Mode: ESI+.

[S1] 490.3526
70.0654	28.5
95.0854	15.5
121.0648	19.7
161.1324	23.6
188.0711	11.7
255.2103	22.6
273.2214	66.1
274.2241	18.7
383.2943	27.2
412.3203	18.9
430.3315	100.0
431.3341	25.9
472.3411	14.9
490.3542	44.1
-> Ion formula C29H48NO5+; adduct and structure open. Likely class: Steroids and steroid derivatives. Estimated probability 1.00. RT = 3.7 min.
Fragment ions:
- 490.3542: C29H48NO5+ precursor
- 472.3411: C29H46NO4+
- 430.3315: C27H44NO3+
- 412.3203: C27H42NO2+
- 383.2943: C26H39O2+
- 273.2214: C19H29O+
- 255.2103: C19H27+
- 188.0711: C11H10NO2+
- 161.1324: C12H17+
- 121.0648: C8H9O+
- 95.0854: C7H11+
- 70.0654: C4H8N+

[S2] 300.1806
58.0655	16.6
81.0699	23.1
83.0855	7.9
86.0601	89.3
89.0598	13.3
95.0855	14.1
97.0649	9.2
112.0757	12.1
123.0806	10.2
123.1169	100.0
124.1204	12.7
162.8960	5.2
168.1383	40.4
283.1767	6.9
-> Ion formula C15H26NO5+; adduct and structure open. Estimated probability 1.00. RT = 3.8 min.
Fragment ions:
- 168.1383: C10H18NO+
- 123.1169: C9H15+
- 123.0806: C8H11O+
- 112.0757: C6H10NO+
- 97.0649: C6H9O+
- 95.0855: C7H11+
- 89.0598: C4H9O2+
- 86.0601: C4H8NO+
- 83.0855: C6H11+
- 81.0699: C6H9+
- 58.0655: C3H8N+

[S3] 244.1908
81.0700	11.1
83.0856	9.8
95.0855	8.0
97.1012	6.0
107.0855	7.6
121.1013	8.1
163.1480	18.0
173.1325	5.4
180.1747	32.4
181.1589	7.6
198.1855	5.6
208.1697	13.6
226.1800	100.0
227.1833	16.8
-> C13H26NO3+; most likely C13H25NO3 as [M+H]+. No structure assigned. Likely class: Fatty Acyls. Estimated probability 0.98. RT = 3.8 min.
Chance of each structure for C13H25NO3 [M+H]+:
- 13-amino-13-oxotridecanoic acid, NC(=O)CCCCCCCCCCCC(=O)O (in silico) (0.21)
- not listed (0.79)
Fragment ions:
- 226.1800: C13H24NO2+
- 208.1697: C13H22NO+
- 198.1855: C12H24NO+
- 181.1589: C12H21O+
- 180.1747: C12H22N+
- 173.1325: C13H17+
- 163.1480: C12H19+
- 121.1013: C9H13+
- 107.0855: C8H11+
- 97.1012: C7H13+
- 95.0855: C7H11+
- 83.0856: C6H11+
- 81.0700: C6H9+

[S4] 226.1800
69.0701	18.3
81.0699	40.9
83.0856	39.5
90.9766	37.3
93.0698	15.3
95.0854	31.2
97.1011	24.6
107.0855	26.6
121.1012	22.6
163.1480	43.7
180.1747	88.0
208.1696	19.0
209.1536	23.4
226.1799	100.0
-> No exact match. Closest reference: FA 13:1;O2 ([M+H-H2O]+ 227.1642), shifted by -0.9840 (+HN -O). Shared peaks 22, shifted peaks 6. That gives C13H24NO2+. Suggests O replaced by NH (such as acid to amide). The scaffold is a hypothesis. Possibly an in-source product of S3. RT = 3.8 min.
Fragment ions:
- 226.1799: C13H24NO2+ precursor
- 180.1747: C12H22N+
- 163.1480: C12H19+
- 121.1012: C9H13+
- 107.0855: C8H11+
- 97.1011: C7H13+
- 95.0854: C7H11+
- 93.0698: C7H9+
- 83.0856: C6H11+
- 81.0699: C6H9+
- 69.0701: C5H9+

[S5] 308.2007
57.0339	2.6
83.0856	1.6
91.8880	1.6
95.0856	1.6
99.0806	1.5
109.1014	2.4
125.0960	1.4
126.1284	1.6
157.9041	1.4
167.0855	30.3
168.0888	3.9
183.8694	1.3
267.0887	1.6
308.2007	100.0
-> Ion formula C21H26NO+; adduct and structure open. Estimated probability 0.96. RT = 3.8 min.
Fragment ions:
- 308.2007: C21H26NO+ precursor
- 167.0855: C13H11+
- 126.1284: C8H16N+
- 125.0960: C8H13O+
- 109.1014: C8H13+
- 99.0806: C6H11O+
- 95.0856: C7H11+
- 83.0856: C6H11+
- 57.0339: C3H5O+

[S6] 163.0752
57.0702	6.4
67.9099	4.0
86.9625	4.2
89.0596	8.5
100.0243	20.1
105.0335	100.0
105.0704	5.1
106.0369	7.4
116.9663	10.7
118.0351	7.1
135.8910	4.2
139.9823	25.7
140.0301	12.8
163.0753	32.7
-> Ion formula C10H11O2+; adduct and structure open. Possibly formed in the source. Estimated probability 0.98. RT = 3.9 min.
Fragment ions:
- 163.0753: C10H11O2+ precursor
- 105.0704: C8H9+
- 105.0335: C7H5O+

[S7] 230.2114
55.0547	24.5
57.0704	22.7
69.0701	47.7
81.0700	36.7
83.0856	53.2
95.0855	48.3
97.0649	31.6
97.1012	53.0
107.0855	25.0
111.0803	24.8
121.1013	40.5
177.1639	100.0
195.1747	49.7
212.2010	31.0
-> Ion formula C13H28NO2+; adduct and structure open. Likely class: Fatty Acyls. Estimated probability 0.99. RT = 3.9 min.
Fragment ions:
- 212.2010: C13H26NO+
- 195.1747: C13H23O+
- 177.1639: C13H21+
- 121.1013: C9H13+
- 111.0803: C7H11O+
- 107.0855: C8H11+
- 97.1012: C7H13+
- 97.0649: C6H9O+
- 95.0855: C7H11+
- 83.0856: C6H11+
- 81.0700: C6H9+
- 69.0701: C5H9+
- 57.0704: C4H9+
- 55.0547: C4H7+

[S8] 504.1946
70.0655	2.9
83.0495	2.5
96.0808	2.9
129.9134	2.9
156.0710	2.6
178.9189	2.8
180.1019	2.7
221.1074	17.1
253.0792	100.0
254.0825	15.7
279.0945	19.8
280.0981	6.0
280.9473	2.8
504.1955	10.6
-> Unassigned. RT = 3.9 min

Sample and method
Organism or sample type: Homo sapiens
MS platform: Q Exactive
Material: stool
Method: positive mode, Q Exactive
Clinical group: schizophrenia
Title: Schizophrenia and aging study
Repository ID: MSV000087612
